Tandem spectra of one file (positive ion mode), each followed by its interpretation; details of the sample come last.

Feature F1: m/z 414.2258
188.0550 = 9999 C7H10NO5+; 361.2001 = 8241 C21H29O5+; 58.0653 = 7792 C3H8N+; 343.1888 = 5942 C21H27O4+; 196.0965 = 5356 C10H14NO3+; 312.1698 = 5068; 152.0339 = 4897 C7H6NO3+; 227.1788 = 4096 C17H23+; 379.2104 = 3913; 159.1165 = 3684 C12H15+; 199.1465 = 3598; 325.1786 = 3396 C21H25O3+; 119.0854 = 3244 C9H11+; 221.1529 = 3232 C14H21O2+; 171.1165 = 3159 C13H15+; 263.1635 = 3132 C16H23O3+; 84.0442 = 3086 C4H6NO+; 342.2060 = 2690 C21H28NO3+; 414.2305 = 2619 precursor; 178.0856 = 2610 C10H12NO2+; 102.0548 = 2485 C4H8NO2+; 170.0444 = 2383 C7H8NO4+
ID: The ion is C24H32NO5+. Confidence 0.94. Observed at 4.7 min.

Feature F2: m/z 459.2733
423.2518 = 9999 C27H35O4+; 459.2760 = 9989 precursor; 441.2619 = 6987 C27H37O5+; 405.2411 = 4130 C27H33O3+; 419.2034 = 4067; 85.0647 = 2680 C5H9O+; 327.1950 = 2575 C21H27O3+; 113.0595 = 2124 C6H9O2+; 424.2552 = 1948; 311.1996 = 1764 C21H27O2+; 309.1843 = 1382 C21H25O2+; 442.2659 = 1326; 383.2213 = 1172 C24H31O4+; 121.0645 = 1163 C8H9O+; 123.0802 = 1149 C8H11O+; 387.2309 = 1083 C27H31O2+; 95.0490 = 1045 C6H7O+; 281.1531 = 1043 C19H21O2+; 173.0958 = 1038 C12H13O+; 97.0647 = 985 C6H9O+; 95.0854 = 978 C7H11+; 401.1929 = 962
ID: The ion is C27H39O6+. Class: Steroids and steroid derivatives. Confidence 0.99. Observed at 4.7 min.

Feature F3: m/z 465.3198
465.3194 = 9999 precursor; 447.3089 = 7358 C27H43O5+; 299.2361 = 6733 C21H31O+; 85.0646 = 4968 C5H9O+; 113.0595 = 4348 C6H9O2+; 281.2257 = 4021; 411.2881 = 3425 C27H39O3+; 269.1895 = 2903; 429.2980 = 2469 C27H41O4+; 287.1999 = 1932 C19H27O2+; 447.1916 = 1903; 393.2777 = 1816 C27H37O2+; 187.1479 = 1736 C14H19+; 147.1165 = 1512 C11H15+; 433.2277 = 1509; 389.2678 = 1368 C24H37O4+; 448.3122 = 1311; 173.1322 = 1279 C13H17+; 67.0542 = 1247 C5H7+; 95.0853 = 1227 C7H11+; 297.2206 = 1211; 251.1790 = 1158 C19H23+
ID: The ion is C27H45O6+. Class: Steroids and steroid derivatives. Confidence 1.00. Observed at 4.7 min.

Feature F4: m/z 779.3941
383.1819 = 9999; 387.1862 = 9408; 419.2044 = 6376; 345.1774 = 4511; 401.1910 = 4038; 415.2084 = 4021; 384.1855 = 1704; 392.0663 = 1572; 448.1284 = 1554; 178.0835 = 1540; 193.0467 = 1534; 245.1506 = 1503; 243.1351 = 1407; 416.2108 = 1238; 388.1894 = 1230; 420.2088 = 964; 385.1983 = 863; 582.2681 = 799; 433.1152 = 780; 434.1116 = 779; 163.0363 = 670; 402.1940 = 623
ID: Not annotated. Observed at 4.7 min.

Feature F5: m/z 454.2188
454.2185 = 9999 precursor; 410.1927 = 3169 C22H29NNaO5+; 437.2679 = 1008; 71.0499 = 897 C4H7O+; 111.0803 = 732 C7H11O+; 97.0647 = 615 C6H9O+; 411.1966 = 506; 69.0707 = 437 C5H9+; 83.0863 = 435 C6H11+; 226.0318 = 380 C7H9NNaO6+; 95.0853 = 369 C7H11+; 81.0706 = 365 C6H9+; 297.1486 = 350 C19H21O3+; 173.0960 = 344 C12H13O+; 218.0782 = 341 C10H13NNaO3+; 121.1009 = 337; 107.0853 = 306 C8H11+; 295.1327 = 294 C19H19O3+; 159.1166 = 285 C12H15+; 279.1384 = 284 C19H19O2+; 281.1539 = 275 C19H21O2+; 93.0698 = 270 C7H9+
ID: C24H33NNaO6+; most likely C24H33NO6 as [M+Na]+. No structure assigned. Confidence 0.94. Observed at 4.7 min.

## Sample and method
Source: Alternaria
Mass spectrometer: Q Exactive
Method: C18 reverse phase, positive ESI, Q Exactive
Material: fungal culture extract
Extract: ethyl acetate
Time: 3 weeks
Project: Chemical and Genetic Fungal Diversity
Accession: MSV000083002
